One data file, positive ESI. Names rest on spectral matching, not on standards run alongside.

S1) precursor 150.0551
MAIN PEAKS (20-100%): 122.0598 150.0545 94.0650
The ion is C8H8NO2+. Likely class: Pyridines and derivatives. Elutes at 0.9 min.
Peak formulas, by exact mass: 150.0545: C8H8NO2+ (precursor) | 122.0598: C7H8NO+ loss of CO | 94.0650: C6H8N+ loss of C2O2

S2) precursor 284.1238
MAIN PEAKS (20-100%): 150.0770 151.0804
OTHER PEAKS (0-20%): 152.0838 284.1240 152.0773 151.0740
No annotation. Elutes at 0.9 min.

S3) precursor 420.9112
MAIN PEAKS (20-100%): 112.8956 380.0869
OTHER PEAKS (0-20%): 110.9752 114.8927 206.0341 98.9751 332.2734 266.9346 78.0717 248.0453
No annotation. Elutes at 0.9 min.

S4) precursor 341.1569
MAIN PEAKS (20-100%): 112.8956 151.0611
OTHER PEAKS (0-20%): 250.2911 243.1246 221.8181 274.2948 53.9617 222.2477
Not annotated. Elutes at 1.0 min.

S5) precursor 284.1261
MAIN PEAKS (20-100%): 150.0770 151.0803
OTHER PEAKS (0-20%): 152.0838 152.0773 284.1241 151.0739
Unknown. Elutes at 1.0 min.

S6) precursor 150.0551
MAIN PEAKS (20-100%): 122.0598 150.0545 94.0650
The ion is C8H8NO2+. Likely class: Pyridines and derivatives. Elutes at 1.0 min.
Peak formulas, by exact mass: 150.0545: C8H8NO2+ (precursor) | 122.0598: C7H8NO+ loss of CO | 94.0650: C6H8N+ loss of C2O2

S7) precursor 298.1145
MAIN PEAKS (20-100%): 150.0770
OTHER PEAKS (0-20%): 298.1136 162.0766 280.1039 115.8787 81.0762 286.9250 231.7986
The ion is C11H16N5O5+. Elutes at 1.0 min.
Peak formulas, by exact mass: 298.1136: C11H16N5O5+ (precursor) | 280.1039: C11H14N5O4+ loss of H2O

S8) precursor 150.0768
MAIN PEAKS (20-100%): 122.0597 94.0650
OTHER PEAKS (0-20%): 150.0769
Likely formula C6H7N5 ([M+H]+, ion C6H8N5+). Elutes at 1.0 min.
Peak formulas, by exact mass: 150.0769: C6H8N5+ (precursor) | 122.0597: C5H6N4+•

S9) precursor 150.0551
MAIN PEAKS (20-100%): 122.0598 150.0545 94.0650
The ion is C8H8NO2+. Likely class: Pyridines and derivatives. Elutes at 1.1 min.
Peak formulas, by exact mass: 150.0545: C8H8NO2+ (precursor) | 122.0598: C7H8NO+ loss of CO | 94.0650: C6H8N+ loss of C2O2

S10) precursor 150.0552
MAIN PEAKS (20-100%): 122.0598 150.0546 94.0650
The ion is C8H8NO2+. Elutes at 1.2 min.
Peak formulas, by exact mass: 150.0546: C8H8NO2+ (precursor) | 122.0598: C7H8NO+ loss of CO | 94.0650: C6H8N+ loss of C2O2

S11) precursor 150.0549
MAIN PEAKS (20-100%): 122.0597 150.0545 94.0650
The ion is C8H8NO2+. Elutes at 1.3 min.
Peak formulas, by exact mass: 150.0545: C8H8NO2+ (precursor) | 122.0597: C7H8NO+ loss of CO | 94.0650: C6H8N+ loss of C2O2

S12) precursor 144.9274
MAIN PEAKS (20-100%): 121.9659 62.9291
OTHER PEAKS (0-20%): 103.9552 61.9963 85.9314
Unknown. Elutes at 1.3 min.

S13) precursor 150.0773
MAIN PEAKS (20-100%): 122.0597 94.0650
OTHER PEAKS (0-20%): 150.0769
Likely formula C6H7N5 ([M+H]+, ion C6H8N5+). Elutes at 1.3 min.
Peak formulas, by exact mass: 150.0769: C6H8N5+ (precursor) | 122.0597: C5H6N4+•

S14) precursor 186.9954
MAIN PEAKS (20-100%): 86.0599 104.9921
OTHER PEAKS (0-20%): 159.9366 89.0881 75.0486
No confident match or formula. Elutes at 1.3 min.

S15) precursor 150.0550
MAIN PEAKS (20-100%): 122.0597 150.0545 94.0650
The ion is C8H8NO2+. Likely class: Pyridines and derivatives. Possibly formed in the source. Elutes at 1.4 min.
Peak formulas, by exact mass: 150.0545: C8H8NO2+ (precursor) | 122.0597: C7H8NO+ loss of CO | 94.0650: C6H8N+ loss of C2O2

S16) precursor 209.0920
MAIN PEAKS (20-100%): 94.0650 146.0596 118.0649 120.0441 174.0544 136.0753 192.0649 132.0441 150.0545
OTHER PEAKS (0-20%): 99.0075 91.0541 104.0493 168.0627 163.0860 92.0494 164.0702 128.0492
Putatively Kynurenine (C10H12N2O3, [M+H]+): Nc1ccccc1C(=O)CC(N)C(=O)O. (Organooxygen compounds). Elutes at 1.4 min.
Peak formulas, by exact mass: 192.0649: C10H10NO3+ loss of NH3 | 174.0544: C10H8NO2+ loss of H2O + NH3 | 164.0702: C9H10NO2+ loss of CH3NO | 150.0545: C8H8NO2+ loss of C2H5NO | 146.0596: C9H8NO+ loss of CH5NO2 | 136.0753: C8H10NO+ (*CC(=O)c1ccccc1N) | 132.0441: C8H6NO+ loss of C2H7NO2 | 128.0492: C9H6N+ loss of CH7NO3 | 120.0441: C7H6NO+ (*C(=O)c1ccccc1N) | 118.0649: C8H8N+ loss of C2H5NO3 | 104.0493: C7H6N+ loss of C3H7NO3 | 99.0075: C4H3O3+ loss of C6H10N2 | 94.0650: C6H8N+ (*c1ccccc1N) | 92.0494: C6H6N+ (*c1ccccc1N) | 91.0541: C7H7+ loss of C3H6N2O3

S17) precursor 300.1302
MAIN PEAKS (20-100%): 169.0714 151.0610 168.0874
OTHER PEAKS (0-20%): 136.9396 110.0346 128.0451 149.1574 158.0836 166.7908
Likely formula C11H17N5O5 ([M+H]+, ion C11H18N5O5+). Likely class: Purine nucleosides. Elutes at 1.4 min.
Peak formulas, by exact mass: 169.0714: C6H9N4O2+ loss of C5H9NO3 | 128.0451: C4H6N3O2+ loss of C7H12N2O3 | 110.0346: C4H4N3O+ loss of C7H14N2O4
Chance of each structure for C11H17N5O5 [M+H]+: CN1c2c(ncn2C2OC(CO)C(O)C2O)C(=O)NC1N: 0.10 | CC1(N)N=C2C(=NCN2C2OC(CO)C(O)C2O)C(=O)N1: 0.07 | other: 0.83

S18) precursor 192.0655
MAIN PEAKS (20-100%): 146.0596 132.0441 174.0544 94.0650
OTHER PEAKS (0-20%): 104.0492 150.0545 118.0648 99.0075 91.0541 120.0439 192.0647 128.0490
The ion is C10H10NO3+. Possibly an in-source product of S16. Elutes at 1.4 min.
Peak formulas, by exact mass: 192.0647: C10H10NO3+ (precursor) | 174.0544: C10H8NO2+ loss of H2O | 150.0545: C8H8NO2+ loss of C2H2O | 146.0596: C9H8NO+ loss of CH2O2 | 132.0441: C8H6NO+ loss of C2H4O2 | 128.0490: C9H6N+ loss of CH2O2 + H2O | 120.0439: C7H6NO+ loss of C3H4O2 | 118.0648: C8H8N+ loss of C2H2O3 | 104.0492: C7H6N+ loss of C3H4O3 | 99.0075: C4H3O3+ loss of C6H7N | 94.0650: C6H8N+ loss of C4H2O3 | 91.0541: C7H7+ loss of C3H3NO3

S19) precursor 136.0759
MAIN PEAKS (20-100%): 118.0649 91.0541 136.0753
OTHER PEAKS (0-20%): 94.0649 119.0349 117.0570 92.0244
The ion is C8H10NO+. Likely class: Organooxygen compounds. Possibly formed in the source. Elutes at 1.4 min.
Peak formulas, by exact mass: 136.0753: C8H10NO+ (precursor) | 118.0649: C8H8N+ loss of H2O | 117.0570: C8H7N+• | 94.0649: C6H8N+ loss of C2H2O | 91.0541: C7H7+ loss of CH3NO

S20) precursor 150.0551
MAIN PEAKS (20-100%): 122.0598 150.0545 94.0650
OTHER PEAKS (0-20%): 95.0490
The ion is C8H8NO2+. Possibly formed in the source. Elutes at 1.4 min.
Peak formulas, by exact mass: 150.0545: C8H8NO2+ (precursor) | 122.0598: C7H8NO+ loss of CO | 94.0650: C6H8N+ loss of C2O2

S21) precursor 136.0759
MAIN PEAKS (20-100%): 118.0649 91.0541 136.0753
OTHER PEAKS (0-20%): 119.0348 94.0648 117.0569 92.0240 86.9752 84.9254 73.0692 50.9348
The ion is C8H10NO+. Likely class: Organooxygen compounds. Possibly formed in the source. Elutes at 1.5 min.
Peak formulas, by exact mass: 136.0753: C8H10NO+ (precursor) | 118.0649: C8H8N+ loss of H2O | 94.0648: C6H8N+ loss of C2H2O | 91.0541: C7H7+ loss of CH3NO

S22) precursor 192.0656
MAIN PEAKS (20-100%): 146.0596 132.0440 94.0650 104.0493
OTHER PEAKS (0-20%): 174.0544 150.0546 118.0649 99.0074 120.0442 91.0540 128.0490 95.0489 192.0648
The ion is C10H10NO3+. Elutes at 1.5 min.
Peak formulas, by exact mass: 192.0648: C10H10NO3+ (precursor) | 174.0544: C10H8NO2+ loss of H2O | 150.0546: C8H8NO2+ loss of C2H2O | 146.0596: C9H8NO+ loss of CH2O2 | 132.0440: C8H6NO+ loss of C2H4O2 | 128.0490: C9H6N+ loss of CH2O2 + H2O | 120.0442: C7H6NO+ loss of C3H4O2 | 118.0649: C8H8N+ loss of C2H2O3 | 104.0493: C7H6N+ loss of C3H4O3 | 99.0074: C4H3O3+ loss of C6H7N | 94.0650: C6H8N+ loss of C4H2O3 | 91.0540: C7H7+ loss of C3H3NO3

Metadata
Acquired on: Thermo Fusion
Run type: standard
Method: positive ion mode
Material: metabolite standards
Dataset: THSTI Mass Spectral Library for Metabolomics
